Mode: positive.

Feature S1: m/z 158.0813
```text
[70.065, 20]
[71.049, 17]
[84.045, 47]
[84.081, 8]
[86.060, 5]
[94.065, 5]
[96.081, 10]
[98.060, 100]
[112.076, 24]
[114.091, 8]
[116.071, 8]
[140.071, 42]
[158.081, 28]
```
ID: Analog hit: N-acetyl-dl-glutamic acid | CC(=O)NC(CCC(=O)O)C(=O)O | [M+H]+ | delta -31.9898 | -O2. That gives C7H11NO3 ([M+H]+). The link is tentative. RT 1.8 min.
Annotated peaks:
  70.065: C4H8N+
  84.045: C4H6NO+
  84.081: C5H10N+
  86.060: C4H8NO+
  94.065: C6H8N+
  96.081: C6H10N+
  98.060: C5H8NO+
  112.076: C6H10NO+
  116.071: C5H10NO2+
  140.071: C7H10NO2+
  158.081: C7H12NO3+ precursor

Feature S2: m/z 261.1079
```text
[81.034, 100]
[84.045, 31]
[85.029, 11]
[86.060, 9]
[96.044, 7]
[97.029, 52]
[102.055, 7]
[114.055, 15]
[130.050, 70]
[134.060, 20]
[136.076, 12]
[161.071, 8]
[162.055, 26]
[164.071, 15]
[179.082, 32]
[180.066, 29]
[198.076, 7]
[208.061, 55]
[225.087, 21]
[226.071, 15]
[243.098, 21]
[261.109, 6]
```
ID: Ion C10H17N2O6+, likely [M+H]+ of C10H16N2O6; structure open. Likely class: Carboxylic acids and derivatives. RT 1.2 min.
Annotated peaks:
  81.034: C5H5O+
  84.045: C4H6NO+
  85.029: C4H5O2+
  86.060: C4H8NO+
  96.044: C5H6NO+
  97.029: C5H5O2+
  102.055: C4H8NO2+
  114.055: C5H8NO2+
  130.050: C5H8NO3+
  134.060: C8H8NO+
  136.076: C8H10NO+
  161.071: C9H9N2O+
  162.055: C9H8NO2+
  164.071: C9H10NO2+
  179.082: C9H11N2O2+
  180.066: C9H10NO3+
  198.076: C9H12NO4+
  208.061: C10H10NO4+
  225.087: C10H13N2O4+
  226.071: C10H12NO5+
  243.098: C10H15N2O5+
  261.109: C10H17N2O6+ precursor

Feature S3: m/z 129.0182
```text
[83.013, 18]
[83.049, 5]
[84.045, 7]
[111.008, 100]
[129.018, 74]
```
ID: The ion is C5H5O4+. Possibly formed in the source. RT 1.7 min.
Annotated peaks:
  83.013: C4H3O2+
  111.008: C5H3O3+
  129.018: C5H5O4+ precursor

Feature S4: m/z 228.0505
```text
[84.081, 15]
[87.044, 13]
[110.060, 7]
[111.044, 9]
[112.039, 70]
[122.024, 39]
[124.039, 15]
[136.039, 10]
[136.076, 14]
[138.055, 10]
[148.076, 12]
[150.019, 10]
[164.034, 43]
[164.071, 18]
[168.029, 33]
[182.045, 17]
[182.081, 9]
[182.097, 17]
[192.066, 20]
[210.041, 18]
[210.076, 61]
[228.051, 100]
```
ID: Ion C9H10NO6+, likely [M+H]+ of C9H9NO6; structure open. RT 1.8 min.
Annotated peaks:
  87.044: C4H7O2+
  110.060: C6H8NO+
  111.044: C6H7O2+
  112.039: C5H6NO2+
  122.024: C6H4NO2+
  124.039: C6H6NO2+
  136.039: C7H6NO2+
  138.055: C7H8NO2+
  150.019: C7H4NO3+
  164.034: C8H6NO3+
  168.029: C7H6NO4+
  182.045: C8H8NO4+
  228.051: C9H10NO6+ precursor

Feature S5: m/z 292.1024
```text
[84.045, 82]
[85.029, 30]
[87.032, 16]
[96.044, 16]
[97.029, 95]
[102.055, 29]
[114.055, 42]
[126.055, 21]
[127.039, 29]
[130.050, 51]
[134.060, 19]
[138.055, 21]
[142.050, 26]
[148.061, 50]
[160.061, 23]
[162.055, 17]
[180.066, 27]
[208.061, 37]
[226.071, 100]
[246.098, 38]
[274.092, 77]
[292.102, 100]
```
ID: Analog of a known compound (O=CC(NC(CCC(=O)O)C(=O)O)C(O)C(O)C(O)CO); mass difference -18.0106, -H2O. Ion formula C11H18NO8+. The scaffold is a hypothesis. RT 1.2 min.
Annotated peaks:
  84.045: C4H6NO+
  85.029: C4H5O2+
  96.044: C5H6NO+
  97.029: C5H5O2+
  102.055: C4H8NO2+
  114.055: C5H8NO2+
  126.055: C6H8NO2+
  127.039: C6H7O3+
  130.050: C5H8NO3+
  134.060: C8H8NO+
  138.055: C7H8NO2+
  142.050: C6H8NO3+
  148.061: C5H10NO4+
  162.055: C9H8NO2+
  180.066: C9H10NO3+
  208.061: C10H10NO4+
  226.071: C10H12NO5+
  246.098: C10H16NO6+
  274.092: C11H16NO7+
  292.102: C11H18NO8+ precursor

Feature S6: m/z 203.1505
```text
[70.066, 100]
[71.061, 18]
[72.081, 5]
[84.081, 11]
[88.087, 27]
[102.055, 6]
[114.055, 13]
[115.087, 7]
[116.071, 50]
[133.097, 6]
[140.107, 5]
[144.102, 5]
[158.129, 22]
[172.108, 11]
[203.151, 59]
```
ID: Level 2: Symmetric dimethylarginine | C8H18N4O2 | [M+H]+ | CN=C(NC)NCCCC(N)C(=O)O The isomer N,N-dimethylarginine (CN(C)C(N)=NCCCC(N)C(=O)O) fits about as well. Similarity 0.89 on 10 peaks. RT 1.0 min.
Annotated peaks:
  70.066: C4H8N+
  71.061: C3H7N2+
  72.081: C4H10N+
  88.087: C3H10N3+
  115.087: C5H11N2O+
  116.071: C5H10NO2+
  133.097: C5H13N2O2+
  158.129: C7H16N3O+
  172.108: C7H14N3O2+
  203.151: C8H19N4O2+ precursor

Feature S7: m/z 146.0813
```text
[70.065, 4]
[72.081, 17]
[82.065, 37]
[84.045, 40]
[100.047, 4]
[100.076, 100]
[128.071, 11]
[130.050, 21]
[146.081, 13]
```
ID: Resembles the [M+H]+ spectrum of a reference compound (CC(O)CNC(C)C(=O)O, m/z 148.0968); the precursor differs by -H2. So [M+H]+ of C6H11NO3. Reads as two fewer hydrogens (one more ring or double bond). The scaffold is a hypothesis. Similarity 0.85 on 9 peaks. RT 1.2 min.
Annotated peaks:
  70.065: C4H8N+
  72.081: C4H10N+
  82.065: C5H8N+
  84.045: C4H6NO+
  100.076: C5H10NO+
  128.071: C6H10NO2+
  130.050: C5H8NO3+
  146.081: C6H12NO3+ precursor

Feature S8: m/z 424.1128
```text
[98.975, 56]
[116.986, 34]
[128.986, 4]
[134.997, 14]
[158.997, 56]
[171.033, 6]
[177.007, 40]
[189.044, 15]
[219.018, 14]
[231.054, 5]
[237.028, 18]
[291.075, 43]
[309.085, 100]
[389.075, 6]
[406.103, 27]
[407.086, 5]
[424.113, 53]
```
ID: Unassigned. RT 1.5 min.

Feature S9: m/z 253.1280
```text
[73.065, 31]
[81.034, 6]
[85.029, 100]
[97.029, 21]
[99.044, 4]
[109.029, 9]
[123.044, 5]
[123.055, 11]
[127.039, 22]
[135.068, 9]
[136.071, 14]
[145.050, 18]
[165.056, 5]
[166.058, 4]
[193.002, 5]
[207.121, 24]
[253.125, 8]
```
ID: Ion C10H21O7+, likely [M+H]+ of C10H20O7; structure open. RT 1.6 min.
Annotated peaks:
  73.065: C4H9O+
  81.034: C5H5O+
  85.029: C4H5O2+
  97.029: C5H5O2+
  99.044: C5H7O2+
  109.029: C6H5O2+
  123.044: C7H7O2+
  127.039: C6H7O3+
  165.056: C9H9O3+
  253.125: C10H21O7+ precursor

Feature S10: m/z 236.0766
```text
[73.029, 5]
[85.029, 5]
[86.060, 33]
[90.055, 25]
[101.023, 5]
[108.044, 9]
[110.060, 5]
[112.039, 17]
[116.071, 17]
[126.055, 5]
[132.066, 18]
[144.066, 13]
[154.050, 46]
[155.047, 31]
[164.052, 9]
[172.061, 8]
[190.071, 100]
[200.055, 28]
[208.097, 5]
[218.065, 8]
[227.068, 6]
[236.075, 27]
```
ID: Ion C8H14NO7+, likely [M+H]+ of C8H13NO7; structure open. RT 1.8 min.
Chance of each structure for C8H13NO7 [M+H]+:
  CC(NC(=O)C1OC(O)C(O)C1O)C(=O)O (in silico) (14%)
  CC(NC(=O)C(O)C(O)C(O)C=O)C(=O)O (in silico) (7%)
  not listed (79%)
Annotated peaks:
  73.029: C3H5O2+
  85.029: C4H5O2+
  86.060: C4H8NO+
  90.055: C3H8NO2+
  101.023: C4H5O3+
  108.044: C6H6NO+
  110.060: C6H8NO+
  112.039: C5H6NO2+
  116.071: C5H10NO2+
  126.055: C6H8NO2+
  132.066: C5H10NO3+
  144.066: C6H10NO3+
  154.050: C7H8NO3+
  172.061: C7H10NO4+
  190.071: C7H12NO5+
  200.055: C8H10NO5+
  236.075: C8H14NO7+ precursor

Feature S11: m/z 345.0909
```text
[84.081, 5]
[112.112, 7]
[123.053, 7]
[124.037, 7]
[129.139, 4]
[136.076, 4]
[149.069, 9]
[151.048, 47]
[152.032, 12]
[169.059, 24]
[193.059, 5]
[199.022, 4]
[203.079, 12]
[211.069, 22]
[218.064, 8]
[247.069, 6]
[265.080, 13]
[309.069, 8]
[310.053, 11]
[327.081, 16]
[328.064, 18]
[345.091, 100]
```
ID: Tentative composition C11H18N2NaO9+. RT 2.0 min.
Chance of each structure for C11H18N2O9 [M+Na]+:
  NC(=O)CCC(NC1OC(C(=O)O)C(O)C(O)C1O)C(=O)O (in silico) (11%)
  not listed (89%)
Annotated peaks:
  84.081: C5H10N+
  112.112: C7H14N+
  123.053: C4H8N2NaO+
  124.037: C4H7NNaO2+
  129.139: C7H17N2+
  136.076: C8H10NO+
  149.069: C6H10N2NaO+
  151.048: C5H8N2NaO2+
  152.032: C5H7NNaO3+
  169.059: C5H10N2NaO3+
  193.059: C7H10N2NaO3+
  199.022: C6H8NaO6+
  203.079: C9H12N2NaO2+
  211.069: C7H12N2NaO4+
  218.064: C6H13NNaO6+
  265.080: C10H14N2NaO5+
  327.081: C11H16N2NaO8+
  328.064: C11H15NNaO9+
  345.091: C11H18N2NaO9+ precursor

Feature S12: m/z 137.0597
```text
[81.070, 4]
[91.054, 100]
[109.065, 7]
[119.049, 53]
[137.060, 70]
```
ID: C8H8O2, seen as [M+H]+. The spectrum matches Phenylacetic acid, c1cccc(CC(=O)O)c1 (MSI level 2). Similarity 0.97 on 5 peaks. RT 1.5 min.
Annotated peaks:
  81.070: C6H9+
  91.054: C7H7+ benzyl/tropylium
  109.065: C7H9O+
  119.049: C8H7O+
  137.060: C8H9O2+ precursor

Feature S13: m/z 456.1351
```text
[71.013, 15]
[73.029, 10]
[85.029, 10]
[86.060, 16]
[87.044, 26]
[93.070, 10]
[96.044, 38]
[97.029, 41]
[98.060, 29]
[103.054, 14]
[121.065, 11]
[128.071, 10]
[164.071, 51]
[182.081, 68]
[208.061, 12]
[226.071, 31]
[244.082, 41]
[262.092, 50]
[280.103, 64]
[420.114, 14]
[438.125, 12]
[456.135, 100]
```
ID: The ion is C16H26NO14+. RT 1.8 min.
Annotated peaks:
  71.013: C3H3O2+
  73.029: C3H5O2+
  85.029: C4H5O2+
  86.060: C4H8NO+
  87.044: C4H7O2+
  93.070: C7H9+
  96.044: C5H6NO+
  97.029: C5H5O2+
  98.060: C5H8NO+
  103.054: C8H7+
  121.065: C8H9O+
  128.071: C6H10NO2+
  164.071: C9H10NO2+
  182.081: C9H12NO3+
  208.061: C10H10NO4+
  226.071: C10H12NO5+
  244.082: C10H14NO6+
  262.092: C10H16NO7+
  280.103: C10H18NO8+
  420.114: C16H22NO12+
  438.125: C16H24NO13+
  456.135: C16H26NO14+ precursor

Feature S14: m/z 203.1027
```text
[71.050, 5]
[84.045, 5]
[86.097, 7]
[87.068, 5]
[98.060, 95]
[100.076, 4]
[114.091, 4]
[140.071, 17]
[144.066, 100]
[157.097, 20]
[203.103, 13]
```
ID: The ion is C8H15N2O4+. RT 1.2 min.
Annotated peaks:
  71.050: C4H7O+
  84.045: C4H6NO+
  86.097: C5H12N+
  98.060: C5H8NO+
  100.076: C5H10NO+
  114.091: C6H12NO+
  140.071: C7H10NO2+
  144.066: C6H10NO3+
  157.097: C7H13N2O2+
  203.103: C8H15N2O4+ precursor

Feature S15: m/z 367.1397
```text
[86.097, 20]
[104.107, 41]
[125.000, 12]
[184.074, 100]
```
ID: The ion is C10H29N2O8P2+. This ion alone may not settle the call. RT 1.1 min.
Annotated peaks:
  86.097: C5H12N+
  104.107: C5H14NO+
  125.000: C2H6O4P+
  184.074: C5H15NO4P+

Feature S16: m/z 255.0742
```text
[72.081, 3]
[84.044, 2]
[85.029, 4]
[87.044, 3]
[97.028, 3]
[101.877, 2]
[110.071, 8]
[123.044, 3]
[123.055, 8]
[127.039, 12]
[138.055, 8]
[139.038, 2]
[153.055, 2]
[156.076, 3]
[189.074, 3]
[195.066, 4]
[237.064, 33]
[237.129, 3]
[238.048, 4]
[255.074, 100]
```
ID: Ion C9H16KN2O4+, likely [M+K]+ of C9H16N2O4; structure open. This ion alone may not settle the call. RT 1.3 min.
Annotated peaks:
  72.081: C4H10N+
  84.044: C4H6NO+
  85.029: C4H5O2+
  87.044: C4H7O2+
  97.028: C5H5O2+
  123.044: C7H7O2+
  123.055: C6H7N2O+
  127.039: C6H7O3+
  138.055: C7H8NO2+
  153.055: C8H9O3+
  237.064: C9H14KN2O3+
  238.048: C9H13KNO4+
  255.074: C9H16KN2O4+ precursor

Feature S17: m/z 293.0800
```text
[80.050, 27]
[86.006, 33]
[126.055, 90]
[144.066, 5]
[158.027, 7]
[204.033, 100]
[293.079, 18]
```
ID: Ion C10H17N2O6S+, likely [M+H]+ of C10H16N2O6S; structure open. RT 2.3 min.
Chance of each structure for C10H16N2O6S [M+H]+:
  NC(CSC1CC(C(=O)O)NC(C(=O)O)C1)C(=O)O (in silico) (16%)
  NC(CSC1CC(C(=O)O)NCC1C(=O)O)C(=O)O (in silico) (4%)
  not listed (80%)
Annotated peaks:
  80.050: C5H6N+
  86.006: C3H4NS+
  126.055: C6H8NO2+
  144.066: C6H10NO3+
  158.027: C6H8NO2S+
  204.033: C7H10NO4S+
  293.079: C10H17N2O6S+ precursor

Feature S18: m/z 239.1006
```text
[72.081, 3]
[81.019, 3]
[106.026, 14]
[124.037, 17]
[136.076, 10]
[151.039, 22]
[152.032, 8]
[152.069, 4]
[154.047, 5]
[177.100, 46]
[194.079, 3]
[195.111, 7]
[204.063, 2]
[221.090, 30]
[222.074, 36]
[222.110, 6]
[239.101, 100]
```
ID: Ion C9H16N2NaO4+, likely [M+Na]+ of C9H16N2O4; structure open. RT 1.3 min.
Annotated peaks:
  72.081: C4H10N+
  81.019: CH5O4+
  106.026: C4H5NNaO+
  124.037: C4H7NNaO2+
  136.076: C8H10NO+
  151.039: C8H7O3+
  152.032: C5H7NNaO3+
  152.069: C6H11NNaO2+
  154.047: C5H9NNaO3+
  177.100: C8H14N2NaO+
  194.079: C8H13NNaO3+
  195.111: C8H16N2NaO2+
  221.090: C9H14N2NaO3+
  222.074: C9H13NNaO4+
  239.101: C9H16N2NaO4+ precursor

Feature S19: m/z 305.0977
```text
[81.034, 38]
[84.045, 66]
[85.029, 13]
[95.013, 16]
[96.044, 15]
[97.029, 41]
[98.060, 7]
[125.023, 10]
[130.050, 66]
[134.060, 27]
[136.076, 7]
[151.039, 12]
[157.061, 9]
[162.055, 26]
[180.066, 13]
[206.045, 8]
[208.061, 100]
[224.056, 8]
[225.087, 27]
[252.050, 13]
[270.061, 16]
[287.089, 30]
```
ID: C11H17N2O8+ fits the precursor and fragments; [M+H]+ of C11H16N2O8. Structure not assigned. RT 2.1 min.
Annotated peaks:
  81.034: C5H5O+
  84.045: C4H6NO+
  85.029: C4H5O2+
  95.013: C5H3O2+
  96.044: C5H6NO+
  97.029: C5H5O2+
  98.060: C5H8NO+
  125.023: C6H5O3+
  130.050: C5H8NO3+
  134.060: C8H8NO+
  136.076: C8H10NO+
  151.039: C8H7O3+
  157.061: C6H9N2O3+
  162.055: C9H8NO2+
  180.066: C9H10NO3+
  206.045: C10H8NO4+
  208.061: C10H10NO4+
  224.056: C10H10NO5+
  225.087: C10H13N2O4+
  252.050: C11H10NO6+
  270.061: C11H12NO7+
  287.089: C11H15N2O7+

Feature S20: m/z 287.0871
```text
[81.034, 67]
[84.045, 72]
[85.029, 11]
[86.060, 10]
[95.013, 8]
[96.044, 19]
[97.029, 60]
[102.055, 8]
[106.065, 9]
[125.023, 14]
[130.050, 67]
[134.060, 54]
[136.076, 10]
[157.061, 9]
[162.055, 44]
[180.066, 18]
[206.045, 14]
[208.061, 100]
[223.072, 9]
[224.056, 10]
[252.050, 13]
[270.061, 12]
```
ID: Tentative composition C11H15N2O7+. RT 2.0 min.
Annotated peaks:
  81.034: C5H5O+
  84.045: C4H6NO+
  85.029: C4H5O2+
  86.060: C4H8NO+
  95.013: C5H3O2+
  96.044: C5H6NO+
  97.029: C5H5O2+
  102.055: C4H8NO2+
  106.065: C7H8N+
  125.023: C6H5O3+
  130.050: C5H8NO3+
  134.060: C8H8NO+
  136.076: C8H10NO+
  157.061: C6H9N2O3+
  162.055: C9H8NO2+
  180.066: C9H10NO3+
  206.045: C10H8NO4+
  208.061: C10H10NO4+
  223.072: C10H11N2O4+
  224.056: C10H10NO5+
  252.050: C11H10NO6+
  270.061: C11H12NO7+

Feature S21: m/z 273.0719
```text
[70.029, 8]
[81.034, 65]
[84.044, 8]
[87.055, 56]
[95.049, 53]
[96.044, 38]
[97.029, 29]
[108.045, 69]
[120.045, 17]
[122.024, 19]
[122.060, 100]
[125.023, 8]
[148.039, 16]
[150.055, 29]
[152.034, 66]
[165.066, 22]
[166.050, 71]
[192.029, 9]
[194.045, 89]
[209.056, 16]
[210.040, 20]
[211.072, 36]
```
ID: The ion is C10H13N2O7+. RT 1.9 min.
Annotated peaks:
  70.029: C3H4NO+
  81.034: C5H5O+
  84.044: C4H6NO+
  87.055: C3H7N2O+
  95.049: C6H7O+
  96.044: C5H6NO+
  97.029: C5H5O2+
  108.045: C6H6NO+
  120.045: C7H6NO+
  122.024: C6H4NO2+
  122.060: C7H8NO+
  125.023: C6H5O3+
  148.039: C8H6NO2+
  150.055: C8H8NO2+
  152.034: C7H6NO3+
  165.066: C8H9N2O2+
  166.050: C8H8NO3+
  192.029: C9H6NO4+
  194.045: C9H8NO4+
  209.056: C9H9N2O4+
  210.040: C9H8NO5+
  211.072: C9H11N2O4+

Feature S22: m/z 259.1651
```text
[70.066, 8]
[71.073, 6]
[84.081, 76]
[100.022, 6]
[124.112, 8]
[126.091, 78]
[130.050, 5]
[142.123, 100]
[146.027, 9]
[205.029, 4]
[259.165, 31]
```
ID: Ion C12H23N2O4+, likely [M+H]+ of C12H22N2O4; structure open. RT 2.0 min.
Annotated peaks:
  70.066: C4H8N+
  84.081: C5H10N+
  124.112: C8H14N+
  126.091: C7H12NO+
  130.050: C5H8NO3+
  142.123: C8H16NO+
  259.165: C12H23N2O4+ precursor

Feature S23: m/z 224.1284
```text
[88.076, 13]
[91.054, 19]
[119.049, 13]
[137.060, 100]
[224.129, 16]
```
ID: Level 3: related to the [M+H]+ ion of a known compound, CC(O)CNCCc1ccc(O)c(O)c1, with +C (+12.0000 Da). That gives C12H17NO3 ([M+H]+). RT 1.3 min.
Annotated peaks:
  88.076: C4H10NO+
  91.054: C7H7+
  119.049: C8H7O+
  137.060: C8H9O2+
  224.129: C12H18NO3+ precursor

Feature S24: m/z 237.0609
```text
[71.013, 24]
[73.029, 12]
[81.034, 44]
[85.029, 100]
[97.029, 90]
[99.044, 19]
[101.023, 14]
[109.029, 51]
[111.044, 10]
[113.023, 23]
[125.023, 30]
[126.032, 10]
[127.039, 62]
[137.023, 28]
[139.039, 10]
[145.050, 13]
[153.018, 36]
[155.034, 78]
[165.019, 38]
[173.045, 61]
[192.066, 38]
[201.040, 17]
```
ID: The ion is C8H13O8+. RT 1.6 min.
Annotated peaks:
  71.013: C3H3O2+
  73.029: C3H5O2+
  81.034: C5H5O+
  85.029: C4H5O2+
  97.029: C5H5O2+
  99.044: C5H7O2+
  101.023: C4H5O3+
  109.029: C6H5O2+
  111.044: C6H7O2+
  113.023: C5H5O3+
  125.023: C6H5O3+
  126.032: C6H6O3+•
  127.039: C6H7O3+
  137.023: C7H5O3+
  139.039: C7H7O3+
  145.050: C6H9O4+
  153.018: C7H5O4+
  155.034: C7H7O4+
  165.019: C8H5O4+
  173.045: C7H9O5+
  201.040: C8H9O6+

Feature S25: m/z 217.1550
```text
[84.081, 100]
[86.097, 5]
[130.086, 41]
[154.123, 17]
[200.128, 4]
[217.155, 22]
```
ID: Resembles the [M+H]+ spectrum of N-Methyllysine (CNCCCCC(N)C(=O)O, m/z 161.1285); the precursor differs by +C3H4O. That gives C10H20N2O3 ([M+H]+). RT 1.0 min.
Annotated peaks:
  84.081: C5H10N+
  130.086: C6H12NO2+
  154.123: C9H16NO+
  200.128: C10H18NO3+
  217.155: C10H21N2O3+ precursor

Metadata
Sample origin: Solanum lycopersicum
Instrument: Q Exactive
Extract: methanol-water (1:1)
Material: Locular Tissue
Method: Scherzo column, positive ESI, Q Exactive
Dataset: Tomato Endophyte Positive Mode
